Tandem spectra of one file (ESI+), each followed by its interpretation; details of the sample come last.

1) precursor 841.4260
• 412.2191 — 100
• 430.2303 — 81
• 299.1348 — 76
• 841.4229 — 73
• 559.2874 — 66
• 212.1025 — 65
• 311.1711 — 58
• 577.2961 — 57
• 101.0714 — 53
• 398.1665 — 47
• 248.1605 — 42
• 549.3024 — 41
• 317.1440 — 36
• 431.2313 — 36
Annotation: No annotation. Eluted at 221 s.

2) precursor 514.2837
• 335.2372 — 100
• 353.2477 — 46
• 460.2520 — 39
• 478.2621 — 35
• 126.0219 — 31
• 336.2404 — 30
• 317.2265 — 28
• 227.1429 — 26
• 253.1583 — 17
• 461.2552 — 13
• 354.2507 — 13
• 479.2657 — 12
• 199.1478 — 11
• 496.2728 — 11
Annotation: The ion is C26H44NO7S+. Likely class: Steroids and steroid derivatives. Eluted at 246 s.

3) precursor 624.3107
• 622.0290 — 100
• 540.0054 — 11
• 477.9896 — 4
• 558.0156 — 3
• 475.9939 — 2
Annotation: Unknown. Eluted at 276 s.

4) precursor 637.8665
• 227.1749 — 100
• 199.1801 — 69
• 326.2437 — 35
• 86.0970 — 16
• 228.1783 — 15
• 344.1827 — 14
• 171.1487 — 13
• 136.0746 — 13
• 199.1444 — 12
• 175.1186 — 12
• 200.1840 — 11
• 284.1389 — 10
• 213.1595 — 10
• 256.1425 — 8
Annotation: Unassigned. Eluted at 239 s.

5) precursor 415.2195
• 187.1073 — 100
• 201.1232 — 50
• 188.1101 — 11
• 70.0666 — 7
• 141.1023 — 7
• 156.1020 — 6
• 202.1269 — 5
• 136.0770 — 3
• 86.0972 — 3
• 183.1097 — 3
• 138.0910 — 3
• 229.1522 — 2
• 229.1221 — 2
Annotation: Peaks explained: 201.1232 C9H17N2O3+, 187.1073 C8H15N2O3+, 156.1020 C8H14NO2+, 141.1023 C7H13N2O+. Ion C18H31N4O7+, likely [M+H]+ of C18H30N4O7; structure open. Likely class: Polypeptides. Eluted at 118 s.
Chance of each structure for C18H30N4O7 [M+H]+: CCC(C)C(NC(=O)C(N)CC(=O)O)C(=O)N1CCCC1C(=O)NC(C)C(=O)O (in silico): 0.08 | CC(C)CC(NC(=O)C(N)CC(=O)O)C(=O)N1CCCC1C(=O)NC(C)C(=O)O (in silico): 0.04 | other: 0.88

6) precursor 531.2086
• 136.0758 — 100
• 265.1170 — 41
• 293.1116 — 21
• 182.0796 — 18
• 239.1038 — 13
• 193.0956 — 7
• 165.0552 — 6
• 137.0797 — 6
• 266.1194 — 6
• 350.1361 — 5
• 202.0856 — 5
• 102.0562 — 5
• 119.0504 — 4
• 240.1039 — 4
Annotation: Ion C25H31N4O9+, likely [M+H]+ of C25H30N4O9; structure open. Likely class: Polypeptides. Eluted at 124 s.
Chance of each structure for C25H30N4O9 [M+H]+: NC(Cc1ccc(O)cc1)C(=O)NC(CCC(=O)O)C(=O)NCC(=O)NC(Cc1ccc(O)cc1)C(=O)O (in silico): 0.21 | other: 0.79

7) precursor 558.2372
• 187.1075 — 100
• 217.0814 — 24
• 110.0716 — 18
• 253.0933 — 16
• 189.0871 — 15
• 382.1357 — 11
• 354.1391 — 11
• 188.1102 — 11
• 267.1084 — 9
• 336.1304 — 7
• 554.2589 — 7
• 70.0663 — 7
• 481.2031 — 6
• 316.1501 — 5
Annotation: Not annotated. Eluted at 153 s.

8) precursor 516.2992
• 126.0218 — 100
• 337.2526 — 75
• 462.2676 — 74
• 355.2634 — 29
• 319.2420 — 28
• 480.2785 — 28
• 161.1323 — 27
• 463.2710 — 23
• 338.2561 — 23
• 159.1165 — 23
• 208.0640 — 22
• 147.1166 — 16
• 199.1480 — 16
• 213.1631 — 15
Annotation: Peaks explained: 462.2676 C26H40NO4S+, 337.2526 C24H33O+, 126.0218 C2H8NO3S+. Ion C26H46NO7S+, likely [M+H]+ of C26H45NO7S; structure open. Likely class: Steroids and steroid derivatives. Eluted at 236 s.
Chance of each structure for C26H45NO7S [M+H]+: taurohyocholic acid, CC(CCC(=O)NCCS(=O)(=O)O)C1CCC2C3C(O)C(O)C4CC(O)CCC4(C)C3CCC12C: 0.30 | CC(CCC(=O)NCCS(=O)(=O)O)C1CCC2C3(O)CCC4CC(O)CCC4(C)C3CC(O)C12C: 0.05 | CC(CCC(=O)NCCS(=O)(=O)O)C1CCC2C3CC(O)C4CC(O)CCC4(C)C3CC(O)C12C: 0.03 | other: 0.62

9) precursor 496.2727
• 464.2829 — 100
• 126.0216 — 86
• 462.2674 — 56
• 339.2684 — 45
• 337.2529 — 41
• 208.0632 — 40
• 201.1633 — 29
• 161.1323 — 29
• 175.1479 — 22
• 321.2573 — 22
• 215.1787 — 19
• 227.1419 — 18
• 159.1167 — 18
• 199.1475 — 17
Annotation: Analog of Taurochenodeoxycholic acid (CC(CCC(=O)NCCS(=O)(=O)O)C1CCC2C3C(O)CC4CC(O)CCC4(C)C3CCC12C); mass difference -4.0313, -H4. Likely C26H41NO6S, observed as [M+H]+. Suggests four fewer hydrogens (two more double bonds or rings). The link is tentative. Eluted at 259 s.

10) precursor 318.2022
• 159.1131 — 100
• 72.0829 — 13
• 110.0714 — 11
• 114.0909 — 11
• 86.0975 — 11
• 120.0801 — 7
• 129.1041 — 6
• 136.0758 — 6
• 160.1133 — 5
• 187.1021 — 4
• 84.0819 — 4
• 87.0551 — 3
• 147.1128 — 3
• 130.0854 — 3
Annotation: Fragments: 159.1131 C7H15N2O2+, 136.0758 C8H10NO+, 114.0909 C6H12NO+, 110.0714 C5H8N3+. Ion C14H28N3O5+, likely [M+H]+ of C14H27N3O5; structure open. Likely class: Carboxylic acids and derivatives. Eluted at 139 s.
Chance of each structure for C14H27N3O5 [M+H]+: Ser-Val-Leu, CC(C)CC(NC(=O)C(NC(=O)C(N)CO)C(C)C)C(=O)O: 0.14 | Ser-Val-Ile, CCC(C)C(NC(=O)C(NC(=O)C(N)CO)C(C)C)C(=O)O: 0.07 | other: 0.79

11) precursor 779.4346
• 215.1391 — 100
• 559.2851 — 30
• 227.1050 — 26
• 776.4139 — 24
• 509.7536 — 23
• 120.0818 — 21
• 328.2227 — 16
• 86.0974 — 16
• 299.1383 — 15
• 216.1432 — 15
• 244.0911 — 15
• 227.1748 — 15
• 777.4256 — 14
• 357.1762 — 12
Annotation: Unassigned. Eluted at 250 s.

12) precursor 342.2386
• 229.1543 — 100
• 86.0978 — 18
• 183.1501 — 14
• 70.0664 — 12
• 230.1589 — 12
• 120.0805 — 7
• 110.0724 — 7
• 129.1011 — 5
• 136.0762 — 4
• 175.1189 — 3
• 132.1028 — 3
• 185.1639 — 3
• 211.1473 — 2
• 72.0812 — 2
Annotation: diprotin A, CCC(C)C(N)C(=O)N1CCCC1C(=O)NC(C(=O)O)C(C)CC or a close isomer (C17H31N3O4, [M+H]+). Likely class: Carboxylic acids and derivatives. Eluted at 189 s.
Chance of each structure for C17H31N3O4 [M+H]+: diprotin A, CCC(C)C(N)C(=O)N1CCCC1C(=O)NC(C(=O)O)C(C)CC: 0.15 | Leu-Pro-Ile, CCC(C)C(NC(=O)C1CCCN1C(=O)C(N)CC(C)C)C(=O)O: 0.04 | Ile-Pro-Leu, CCC(C)C(N)C(=O)N1CCCC1C(=O)NC(CC(C)C)C(=O)O: 0.04 | other: 0.77

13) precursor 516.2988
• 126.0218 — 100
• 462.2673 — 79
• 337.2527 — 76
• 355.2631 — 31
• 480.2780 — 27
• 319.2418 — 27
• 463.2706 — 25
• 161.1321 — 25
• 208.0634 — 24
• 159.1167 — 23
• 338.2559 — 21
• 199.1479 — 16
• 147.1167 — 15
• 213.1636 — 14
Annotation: Ion C26H46NO7S+, likely [M+H]+ of C26H45NO7S; structure open. Likely class: Steroids and steroid derivatives. Eluted at 234 s.
Chance of each structure for C26H45NO7S [M+H]+: taurohyocholic acid, CC(CCC(=O)NCCS(=O)(=O)O)C1CCC2C3C(O)C(O)C4CC(O)CCC4(C)C3CCC12C: 0.30 | CC(CCC(=O)NCCS(=O)(=O)O)C1CCC2C3(O)CCC4CC(O)CCC4(C)C3CC(O)C12C: 0.05 | CC(CCC(=O)NCCS(=O)(=O)O)C1CCC2C3CC(O)C4CC(O)CCC4(C)C3CC(O)C12C: 0.03 | other: 0.62

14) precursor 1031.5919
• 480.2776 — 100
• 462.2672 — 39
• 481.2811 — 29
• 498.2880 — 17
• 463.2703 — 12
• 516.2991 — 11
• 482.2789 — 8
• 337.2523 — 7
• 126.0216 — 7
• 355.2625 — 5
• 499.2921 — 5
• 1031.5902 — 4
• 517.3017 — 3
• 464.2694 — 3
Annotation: The ion is C52H91N2O14S2+. Likely class: Steroids and steroid derivatives. Eluted at 236 s.
Chance of each structure for C26H45NO7S [2M+H]+: taurohyocholic acid, CC(CCC(=O)NCCS(=O)(=O)O)C1CCC2C3C(O)C(O)C4CC(O)CCC4(C)C3CCC12C: 0.30 | other: 0.70

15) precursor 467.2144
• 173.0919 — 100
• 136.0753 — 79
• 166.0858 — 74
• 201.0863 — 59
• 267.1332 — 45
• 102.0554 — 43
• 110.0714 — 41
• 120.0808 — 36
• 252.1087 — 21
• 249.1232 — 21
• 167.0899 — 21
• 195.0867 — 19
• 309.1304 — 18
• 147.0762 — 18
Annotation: Peaks explained: 267.1332 C13H19N2O4+, 201.0863 C8H13N2O4+, 173.0919 C7H13N2O3+, 166.0858 C9H12NO2+, 136.0753 C8H10NO+, 102.0554 C4H8NO2+. Ion C21H31N4O8+, likely [M+H]+ of C21H30N4O8; structure open. Likely class: Polypeptides. Eluted at 138 s.
Chance of each structure for C21H30N4O8 [M+H]+: CC(N)C(=O)NC(CCC(=O)O)C(=O)NC(C(=O)NC(Cc1ccccc1)C(=O)O)C(C)O: 0.22 | other: 0.78

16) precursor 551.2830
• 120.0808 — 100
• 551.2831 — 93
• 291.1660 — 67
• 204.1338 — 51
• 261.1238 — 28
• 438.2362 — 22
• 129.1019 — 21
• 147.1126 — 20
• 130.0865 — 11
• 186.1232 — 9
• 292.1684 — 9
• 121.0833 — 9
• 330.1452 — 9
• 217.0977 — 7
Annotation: Fragments: 291.1660 C11H23N4O5+, 261.1238 C14H17N2O3+, 204.1338 C8H18N3O3+. Ion C25H39N6O8+, likely [M+H]+ of C25H38N6O8; structure open. Likely class: Polypeptides. Eluted at 129 s.
Chance of each structure for C25H38N6O8 [M+H]+: CC(=O)NC(C)C(=O)NC(Cc1ccccc1)C(=O)NC(CO)C(=O)NCC(=O)NC(CCCCN)C(=O)O (in silico): 0.23 | other: 0.77

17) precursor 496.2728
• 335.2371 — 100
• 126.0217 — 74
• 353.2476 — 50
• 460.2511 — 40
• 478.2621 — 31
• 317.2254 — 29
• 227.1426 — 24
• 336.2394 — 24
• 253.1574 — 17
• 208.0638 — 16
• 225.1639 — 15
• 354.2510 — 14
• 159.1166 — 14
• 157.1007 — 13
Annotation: Peaks explained: 353.2476 C24H33O2+, 335.2371 C24H31O+, 126.0217 C2H8NO3S+. The ion is C26H42NO6S+. Likely class: Steroids and steroid derivatives. Eluted at 244 s.

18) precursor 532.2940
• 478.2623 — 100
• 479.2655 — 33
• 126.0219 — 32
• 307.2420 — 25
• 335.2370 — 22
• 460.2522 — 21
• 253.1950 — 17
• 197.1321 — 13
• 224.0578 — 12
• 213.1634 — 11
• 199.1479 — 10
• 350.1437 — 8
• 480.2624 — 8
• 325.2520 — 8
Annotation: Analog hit: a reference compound | CC(CCC(O)C(C)C(=O)NCCS(=O)(=O)O)C1CCC2C3C(O)CC4CC(O)CCC4(C)C3CC(O)C12C | [M+H]+ | delta -42.0470 | -C3H6. Likely C26H45NO8S, observed as [M+H]+. The link is tentative. Eluted at 246 s.

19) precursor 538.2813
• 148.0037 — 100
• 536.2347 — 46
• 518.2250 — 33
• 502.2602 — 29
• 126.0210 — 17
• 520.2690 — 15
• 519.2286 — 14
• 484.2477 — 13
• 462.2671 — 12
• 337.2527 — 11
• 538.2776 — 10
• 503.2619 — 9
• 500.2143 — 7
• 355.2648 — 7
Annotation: Ion C26H45NNaO7S+, likely [M+Na]+ of C26H45NO7S; structure open. Likely class: Steroids and steroid derivatives. Eluted at 239 s.
Chance of each structure for C26H45NO7S [M+Na]+: taurohyocholic acid, CC(CCC(=O)NCCS(=O)(=O)O)C1CCC2C3C(O)C(O)C4CC(O)CCC4(C)C3CCC12C: 0.30 | CC(CCC(=O)NCCS(=O)(=O)O)C1CCC2C3C(O)CC4CC(O)CCC4(C)C3C(O)CC12C: 0.04 | CC(CCC(=O)NCCS(=O)(=O)O)C1CCC2C3CC(O)C4CC(O)CCC4(C)C3CC(O)C12C: 0.04 | other: 0.62

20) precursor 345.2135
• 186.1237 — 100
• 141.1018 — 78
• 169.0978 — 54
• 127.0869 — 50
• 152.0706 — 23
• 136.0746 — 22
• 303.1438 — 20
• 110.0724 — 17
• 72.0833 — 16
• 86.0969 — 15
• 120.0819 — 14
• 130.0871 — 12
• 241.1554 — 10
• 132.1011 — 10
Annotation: Fragment formulas: 186.1237 C8H16N3O2+, 169.0978 C8H13N2O2+, 152.0706 C8H10NO2+, 141.1018 C7H13N2O+, 127.0869 C6H11N2O+, 86.0969 C5H12N+. Ion C15H29N4O5+, likely [M+H]+ of C15H28N4O5; structure open. Eluted at 137 s.
Chance of each structure for C15H28N4O5 [M+H]+: Asn-Val-Leu, CC(C)CC(NC(=O)C(NC(=O)C(N)CC(N)=O)C(C)C)C(=O)O: 0.19 | Asn-Val-Ile, CCC(C)C(NC(=O)C(NC(=O)C(N)CC(N)=O)C(C)C)C(=O)O: 0.05 | other: 0.76

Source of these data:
Organism or sample type: Mus musculus
Acquired on: impact
Sample: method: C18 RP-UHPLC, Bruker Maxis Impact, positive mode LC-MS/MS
Tags: GNPS, Metabolomics, mus musculus
Repository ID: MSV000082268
